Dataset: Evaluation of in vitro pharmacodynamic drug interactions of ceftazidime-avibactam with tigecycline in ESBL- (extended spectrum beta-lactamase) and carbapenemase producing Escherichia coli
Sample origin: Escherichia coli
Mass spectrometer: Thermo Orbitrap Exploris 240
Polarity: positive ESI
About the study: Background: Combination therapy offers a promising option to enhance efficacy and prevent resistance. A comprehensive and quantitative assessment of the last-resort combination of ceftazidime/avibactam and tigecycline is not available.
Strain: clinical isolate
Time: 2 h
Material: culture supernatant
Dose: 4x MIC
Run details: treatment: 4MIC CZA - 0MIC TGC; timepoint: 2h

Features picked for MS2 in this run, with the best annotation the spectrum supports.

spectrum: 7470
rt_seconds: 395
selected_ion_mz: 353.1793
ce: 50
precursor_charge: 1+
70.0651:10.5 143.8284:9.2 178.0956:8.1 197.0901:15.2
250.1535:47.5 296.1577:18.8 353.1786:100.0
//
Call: C14H26N4NaO5+; most likely C14H26N4O5 as [M+Na]+. No structure assigned.
Assigned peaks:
  70.0651: C4H8N+
  178.0956: C7H13N3NaO+ (loss of C7H13NO4)
  197.0901: C7H14N2NaO3+ (loss of C7H12N2O2)
  296.1577: C12H23N3NaO4+ (loss of C2H3NO)
  353.1786: C14H26N4NaO5+ (precursor)
Chance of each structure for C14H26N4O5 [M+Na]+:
  CC(C)C(N)C(=O)NCC(=O)NC(C(=O)NCC(=O)O)C(C)C (in silico), p=13%
  CC(C)C(NC(=O)CN)C(=O)NC(C(=O)NCC(=O)O)C(C)C (in silico), p=5%
  none of these, p=82%

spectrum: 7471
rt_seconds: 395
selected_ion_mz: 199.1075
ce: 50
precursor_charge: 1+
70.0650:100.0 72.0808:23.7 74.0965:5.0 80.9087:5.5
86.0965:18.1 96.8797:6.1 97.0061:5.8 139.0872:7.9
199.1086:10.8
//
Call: The ion is C9H15N2O3+. Class: Carboxylic acids and derivatives.
Assigned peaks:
  70.0650: C4H8N+ (loss of C5H7NO3)
  72.0808: C4H10N+ (loss of C5H5NO3)
  74.0965: C4H12N+ (loss of C5H3NO3)
  86.0965: C5H12N+ (loss of C4H3NO3)
  139.0872: C7H11N2O+ (loss of C2H4O2)
  199.1086: C9H15N2O3+ (precursor)
Chance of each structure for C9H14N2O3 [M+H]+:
  methyl 2-(pyrrolidine-2-carbonylamino)prop-2-enoate, C=C(NC(=O)C1CCCN1)C(=O)OC, p=12%
  none of these, p=88%

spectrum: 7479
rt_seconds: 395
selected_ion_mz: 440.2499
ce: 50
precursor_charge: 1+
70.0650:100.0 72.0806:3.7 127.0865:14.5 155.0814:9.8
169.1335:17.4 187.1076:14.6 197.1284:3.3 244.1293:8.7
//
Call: C20H34N5O6+; most likely C20H33N5O6 as [M+H]+. No structure assigned. Class: Polypeptides.
Assigned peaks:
  70.0650: C4H8N+
  127.0865: C6H11N2O+
  155.0814: C7H11N2O2+
  169.1335: C9H17N2O+
  187.1076: C8H15N2O3+
  244.1293: C10H18N3O4+ (loss of C10H16N2O2)
Chance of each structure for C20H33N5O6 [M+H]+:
  CC(NC(=O)C1CCCN1C(=O)CNC(=O)C(NC(=O)C1CCCN1)C(C)C)C(=O)O (in silico), p=17%
  CC(NC(=O)C1CCCN1C(=O)CNC(=O)C1CCCN1C(=O)C(N)C(C)C)C(=O)O (in silico), p=3%
  none of these, p=80%

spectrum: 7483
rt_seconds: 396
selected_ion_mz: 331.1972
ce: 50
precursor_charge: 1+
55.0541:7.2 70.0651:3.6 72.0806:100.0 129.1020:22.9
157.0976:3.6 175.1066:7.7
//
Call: C14H27N4O5+; most likely C14H26N4O5 as [M+H]+. No structure assigned.
Assigned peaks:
  55.0541: C4H7+
  72.0806: C4H10N+
  129.1020: C6H13N2O+
  175.1066: C7H15N2O3+ (loss of C7H12N2O2)

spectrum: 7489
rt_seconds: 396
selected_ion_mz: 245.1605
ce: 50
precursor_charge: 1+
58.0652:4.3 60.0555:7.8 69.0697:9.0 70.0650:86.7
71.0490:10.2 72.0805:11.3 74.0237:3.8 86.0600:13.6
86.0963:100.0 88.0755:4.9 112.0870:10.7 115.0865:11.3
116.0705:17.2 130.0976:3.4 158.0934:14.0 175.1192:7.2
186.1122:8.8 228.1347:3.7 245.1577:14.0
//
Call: C10H21N4O3+; most likely C10H20N4O3 as [M+H]+. No structure assigned.
Assigned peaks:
  58.0652: C3H8N+ (loss of C7H13N3O3)
  69.0697: C5H9+ (loss of C5H12N4O3)
  70.0650: C4H8N+ (loss of C6H13N3O3)
  71.0490: C4H7O+ (loss of C6H14N4O2)
  72.0805: C4H10N+ (loss of C6H11N3O3)
  86.0600: C4H8NO+ (loss of C6H13N3O2)
  86.0963: C5H12N+ (loss of C5H9N3O3)
  88.0755: C4H10NO+ (loss of C6H11N3O2)
  112.0870: C5H10N3+ (loss of C5H11NO3)
  115.0865: C5H11N2O+ (loss of C5H10N2O2)
  116.0705: C5H10NO2+ (loss of C5H11N3O)
  175.1192: C6H15N4O2+ (loss of C4H6O)
  186.1122: C9H16NO3+ (loss of CH5N3)
  245.1577: C10H21N4O3+ (precursor)

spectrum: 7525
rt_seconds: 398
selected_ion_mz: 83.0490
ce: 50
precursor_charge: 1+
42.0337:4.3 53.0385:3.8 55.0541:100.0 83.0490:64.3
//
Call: The ion is C5H7O+.
Assigned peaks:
  55.0541: C4H7+ (loss of CO)
  83.0490: C5H7O+ (precursor)

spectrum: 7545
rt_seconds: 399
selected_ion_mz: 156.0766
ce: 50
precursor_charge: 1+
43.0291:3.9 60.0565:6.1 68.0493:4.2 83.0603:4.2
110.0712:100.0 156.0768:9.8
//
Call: The ion is C6H10N3O2+.
Assigned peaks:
  68.0493: C4H6N+ (loss of C2H4N2O2)
  83.0603: C4H7N2+ (loss of C2H3NO2)
  110.0712: C5H8N3+ (loss of CH2O2)
  156.0768: C6H10N3O2+ (precursor)

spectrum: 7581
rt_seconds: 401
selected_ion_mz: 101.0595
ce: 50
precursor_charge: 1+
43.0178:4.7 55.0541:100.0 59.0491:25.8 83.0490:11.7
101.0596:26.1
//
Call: The ion is C5H9O2+.
Assigned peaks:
  43.0178: C2H3O+ (loss of C3H6O)
  55.0541: C4H7+ (loss of CH2O2)
  59.0491: C3H7O+ (loss of C2H2O)
  83.0490: C5H7O+ (loss of H2O)
  101.0596: C5H9O2+ (precursor)

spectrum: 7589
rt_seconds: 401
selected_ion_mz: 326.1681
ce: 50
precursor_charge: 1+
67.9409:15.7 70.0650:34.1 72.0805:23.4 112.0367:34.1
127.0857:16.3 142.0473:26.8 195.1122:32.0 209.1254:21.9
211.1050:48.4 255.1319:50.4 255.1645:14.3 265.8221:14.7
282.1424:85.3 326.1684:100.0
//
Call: C13H25N3NaO5+; most likely C13H25N3O5 as [M+Na]+. No structure assigned.
Assigned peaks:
  70.0650: C4H8N+
  72.0805: C4H10N+
  112.0367: C3H7NNaO2+
  127.0857: C6H11N2O+ (loss of C7H14NNaO4)
  142.0473: C4H9NNaO3+ (loss of C9H16N2O2)
  195.1122: C10H15N2O2+ (loss of C3H10NNaO3)
  209.1254: C9H18N2NaO2+ (loss of C4H7NO3)
  211.1050: C8H16N2NaO3+ (loss of C5H9NO2)
  255.1319: C10H20N2NaO4+ (loss of C3H5NO)
  282.1424: C11H21N3NaO4+ (loss of C2H4O)
  326.1684: C13H25N3NaO5+ (precursor)
Chance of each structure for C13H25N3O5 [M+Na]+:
  Thr-Ile-Ala, CCC(C)C(NC(=O)C(N)C(C)O)C(=O)NC(C)C(=O)O, p=6%
  Thr-Leu-Ala, CC(C)CC(NC(=O)C(N)C(C)O)C(=O)NC(C)C(=O)O, p=5%
  none of these, p=89%

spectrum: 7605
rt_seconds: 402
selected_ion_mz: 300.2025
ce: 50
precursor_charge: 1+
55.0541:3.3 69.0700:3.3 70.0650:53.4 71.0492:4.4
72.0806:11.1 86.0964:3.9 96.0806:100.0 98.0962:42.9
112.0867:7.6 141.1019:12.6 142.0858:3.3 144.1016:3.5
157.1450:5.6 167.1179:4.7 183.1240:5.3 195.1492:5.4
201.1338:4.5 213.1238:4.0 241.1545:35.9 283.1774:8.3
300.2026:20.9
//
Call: C13H26N5O3+; most likely C13H25N5O3 as [M+H]+. No structure assigned.
Assigned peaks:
  70.0650: C4H8N+
  71.0492: C4H7O+
  72.0806: C4H10N+
  96.0806: C6H10N+
  98.0962: C6H12N+
  112.0867: C5H10N3+ (loss of C8H16N2O3)
  141.1019: C7H13N2O+ (loss of C6H13N3O2)
  157.1450: C7H17N4+ (loss of C6H9NO3)
  167.1179: C9H15N2O+ (loss of C4H11N3O2)
  183.1240: C8H15N4O+ (loss of C5H11NO2)
  195.1492: C11H19N2O+ (loss of C2H7N3O2)
  201.1338: C8H17N4O2+ (loss of C5H9NO)
  213.1238: C10H17N2O3+ (loss of C3H9N3)
  241.1545: C12H21N2O3+ (loss of CH5N3)
  300.2026: C13H26N5O3+ (precursor)

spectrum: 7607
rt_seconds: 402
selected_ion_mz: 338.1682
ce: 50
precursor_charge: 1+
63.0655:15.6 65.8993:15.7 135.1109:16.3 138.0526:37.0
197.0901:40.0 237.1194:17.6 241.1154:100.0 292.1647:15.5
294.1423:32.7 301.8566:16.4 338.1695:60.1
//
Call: C14H25N3NaO5+; most likely C14H25N3O5 as [M+Na]+. No structure assigned.
Assigned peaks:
  138.0526: C5H9NNaO2+
  197.0901: C7H14N2NaO3+ (loss of C7H11NO2)
  241.1154: C9H18N2NaO4+ (loss of C5H7NO)
  294.1423: C12H21N3NaO4+ (loss of C2H4O)
  338.1695: C14H25N3NaO5+ (precursor)
Chance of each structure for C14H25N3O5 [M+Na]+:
  Thr-Val-Pro, CC(C)C(NC(=O)C(N)C(C)O)C(=O)N1CCCC1C(=O)O, p=49%
  none of these, p=51%

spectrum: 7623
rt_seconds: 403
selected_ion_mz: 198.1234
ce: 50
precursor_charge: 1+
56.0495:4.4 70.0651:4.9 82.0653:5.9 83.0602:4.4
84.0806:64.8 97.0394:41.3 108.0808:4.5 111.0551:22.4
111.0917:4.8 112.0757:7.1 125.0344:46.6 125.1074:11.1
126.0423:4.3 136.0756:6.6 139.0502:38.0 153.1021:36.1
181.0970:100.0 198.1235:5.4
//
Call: The ion is C9H16N3O2+.
Assigned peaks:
  56.0495: C3H6N+ (loss of C6H10N2O2)
  70.0651: C4H8N+ (loss of C5H8N2O2)
  82.0653: C5H8N+ (loss of C4H8N2O2)
  83.0602: C4H7N2+ (loss of C5H9NO2)
  84.0806: C5H10N+ (loss of C4H6N2O2)
  97.0394: C4H5N2O+ (loss of C5H11NO)
  108.0808: C7H10N+ (loss of C2H6N2O2)
  111.0551: C5H7N2O+ (loss of C4H9NO)
  111.0917: C6H11N2+ (loss of C3H5NO2)
  112.0757: C6H10NO+ (loss of C3H6N2O)
  125.0344: C5H5N2O2+ (loss of C4H11N)
  125.1074: C7H13N2+ (loss of C2H3NO2)
  136.0756: C8H10NO+ (loss of CH6N2O)
  139.0502: C6H7N2O2+ (loss of C3H9N)
  153.1021: C8H13N2O+ (loss of CH3NO)
  181.0970: C9H13N2O2+ (loss of NH3)
  198.1235: C9H16N3O2+ (precursor)

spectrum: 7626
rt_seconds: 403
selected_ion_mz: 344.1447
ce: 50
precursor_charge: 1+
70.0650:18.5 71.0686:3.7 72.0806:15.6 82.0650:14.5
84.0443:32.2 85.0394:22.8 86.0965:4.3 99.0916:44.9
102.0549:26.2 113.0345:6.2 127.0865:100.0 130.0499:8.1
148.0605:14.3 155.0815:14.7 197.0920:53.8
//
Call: C14H22N3O7+; most likely C14H21N3O7 as [M+H]+. No structure assigned.
Assigned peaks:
  70.0650: C4H8N+
  72.0806: C4H10N+
  82.0650: C5H8N+
  84.0443: C4H6NO+
  85.0394: C3H5N2O+
  86.0965: C5H12N+
  99.0916: C5H11N2+
  102.0549: C4H8NO2+
  113.0345: C4H5N2O2+
  127.0865: C6H11N2O+
  130.0499: C5H8NO3+
  148.0605: C5H10NO4+ (loss of C9H12N2O3)
  155.0815: C7H11N2O2+ (loss of C7H11NO5)
  197.0920: C9H13N2O3+ (loss of C5H9NO4)

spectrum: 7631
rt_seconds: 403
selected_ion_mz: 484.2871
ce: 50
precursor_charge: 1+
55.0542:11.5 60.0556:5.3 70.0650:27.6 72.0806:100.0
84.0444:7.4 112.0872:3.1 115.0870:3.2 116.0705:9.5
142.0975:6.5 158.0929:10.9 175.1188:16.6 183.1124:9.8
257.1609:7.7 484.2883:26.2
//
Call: The ion is C21H38N7O6+.
Assigned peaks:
  55.0542: C4H7+
  70.0650: C4H8N+
  72.0806: C4H10N+
  84.0444: C4H6NO+
  116.0705: C5H10NO2+
  142.0975: C6H12N3O+
  158.0929: C6H12N3O2+
  175.1188: C6H15N4O2+
  183.1124: C9H15N2O2+
  257.1609: C11H21N4O3+
  484.2883: C21H38N7O6+ (precursor)

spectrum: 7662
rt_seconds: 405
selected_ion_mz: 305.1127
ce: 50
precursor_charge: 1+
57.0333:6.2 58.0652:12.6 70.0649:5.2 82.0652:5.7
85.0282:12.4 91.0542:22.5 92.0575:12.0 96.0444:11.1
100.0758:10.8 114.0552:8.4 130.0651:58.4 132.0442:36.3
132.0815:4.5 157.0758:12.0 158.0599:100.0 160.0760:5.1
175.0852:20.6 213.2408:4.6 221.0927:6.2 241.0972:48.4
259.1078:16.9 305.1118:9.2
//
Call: C15H17N2O5+; most likely C15H16N2O5 as [M+H]+. No structure assigned.
Assigned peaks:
  57.0333: C3H5O+
  58.0652: C3H8N+
  70.0649: C4H8N+
  82.0652: C5H8N+
  85.0282: C4H5O2+
  91.0542: C7H7+
  96.0444: C5H6NO+
  100.0758: C5H10NO+
  114.0552: C5H8NO2+ (loss of C10H9NO3)
  130.0651: C9H8N+ (loss of C6H9NO5)
  132.0442: C8H6NO+ (loss of C7H11NO4)
  132.0815: C9H10N+ (loss of C6H7NO5)
  157.0758: C10H9N2+ (loss of C5H8O5)
  158.0599: C10H8NO+ (loss of C5H9NO4)
  160.0760: C10H10NO+ (loss of C5H7NO4)
  221.0927: C11H13N2O3+ (loss of C4H4O2)
  241.0972: C14H13N2O2+ (loss of CH2O2 + H2O)
  259.1078: C14H15N2O3+ (loss of CH2O2)
  305.1118: C15H17N2O5+ (precursor)

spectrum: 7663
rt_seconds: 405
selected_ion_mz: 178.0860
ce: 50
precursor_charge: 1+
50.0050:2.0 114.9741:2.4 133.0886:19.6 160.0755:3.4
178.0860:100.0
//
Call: C10H12NO2+; most likely C10H11NO2 as [M+H]+. No structure assigned.
Assigned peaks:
  160.0755: C10H10NO+ (loss of H2O)
  178.0860: C10H12NO2+ (precursor)
Chance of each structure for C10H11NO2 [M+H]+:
  4-(5-methyl-3-pyridinyl)but-3-enoic acid, Cc1cncc(C=CCC(=O)O)c1, p=17%
  3-amino-5-cyclopropylbenzoic acid, Nc1cc(C(=O)O)cc(C2CC2)c1, p=9%
  4-(2-methyl-4-pyridinyl)but-3-enoic acid, Cc1cc(C=CCC(=O)O)ccn1, p=6%
  CC(CO)c1ccccc1N=C=O (in silico), p=3%
  none of these, p=65%

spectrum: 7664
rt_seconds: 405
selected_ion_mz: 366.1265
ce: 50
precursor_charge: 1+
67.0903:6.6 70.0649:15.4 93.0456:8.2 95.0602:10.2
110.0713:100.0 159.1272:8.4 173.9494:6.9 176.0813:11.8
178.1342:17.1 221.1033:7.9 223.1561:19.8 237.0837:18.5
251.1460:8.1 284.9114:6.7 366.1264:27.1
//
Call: C14H21N3NaO7+; most likely C14H21N3O7 as [M+Na]+. No structure assigned. This ion alone may not settle the call.
Assigned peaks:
  70.0649: C4H8N+
  93.0456: C5H5N2+
  95.0602: C5H7N2+
  110.0713: C5H8N3+
  176.0813: C9H10N3O+ (loss of C5H11NaO6)
  178.1342: C10H16N3+ (loss of C4H5NaO7)
  223.1561: C13H21NO2+•
  237.0837: C9H14N2NaO4+ (loss of C5H7NO3)
  366.1264: C14H21N3NaO7+ (precursor)

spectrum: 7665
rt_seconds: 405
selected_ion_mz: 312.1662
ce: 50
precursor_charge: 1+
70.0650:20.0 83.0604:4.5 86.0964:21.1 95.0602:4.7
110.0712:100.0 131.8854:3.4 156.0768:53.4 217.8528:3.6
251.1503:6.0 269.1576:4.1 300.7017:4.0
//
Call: C13H22N5O4+; most likely C13H21N5O4 as [M+H]+. No structure assigned. Class: Carboxylic acids and derivatives.
Assigned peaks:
  70.0650: C4H8N+
  83.0604: C4H7N2+
  86.0964: C5H12N+
  95.0602: C5H7N2+
  110.0712: C5H8N3+
  156.0768: C6H10N3O2+ (loss of C7H12N2O2)
  251.1503: C12H19N4O2+ (loss of CH3NO2)
Chance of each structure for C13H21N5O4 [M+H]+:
  CC(C)CC(NC(N)=O)C(=O)NC(Cc1cnc[nH]1)C(=O)O (in silico), p=9%
  CCC(C)C(NC(N)=O)C(=O)NC(Cc1cnc[nH]1)C(=O)O (in silico), p=5%
  none of these, p=86%

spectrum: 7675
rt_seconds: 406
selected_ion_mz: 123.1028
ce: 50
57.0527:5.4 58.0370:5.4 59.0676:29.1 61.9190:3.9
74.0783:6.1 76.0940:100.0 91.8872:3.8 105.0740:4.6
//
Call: Unassigned.

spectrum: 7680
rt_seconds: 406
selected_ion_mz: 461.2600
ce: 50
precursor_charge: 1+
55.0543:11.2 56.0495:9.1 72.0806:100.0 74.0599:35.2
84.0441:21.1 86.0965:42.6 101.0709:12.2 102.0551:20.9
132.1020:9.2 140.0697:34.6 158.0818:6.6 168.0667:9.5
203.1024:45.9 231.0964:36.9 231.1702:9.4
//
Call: The ion is C20H37N4O8+.
Assigned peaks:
  55.0543: C4H7+
  56.0495: C3H6N+
  72.0806: C4H10N+
  74.0599: C3H8NO+
  84.0441: C4H6NO+
  86.0965: C5H12N+
  101.0709: C4H9N2O+
  102.0551: C4H8NO2+
  132.1020: C6H14NO2+
  140.0697: C7H10NO2+
  158.0818: C7H12NO3+
  203.1024: C8H15N2O4+
  231.0964: C9H15N2O5+
  231.1702: C11H23N2O3+
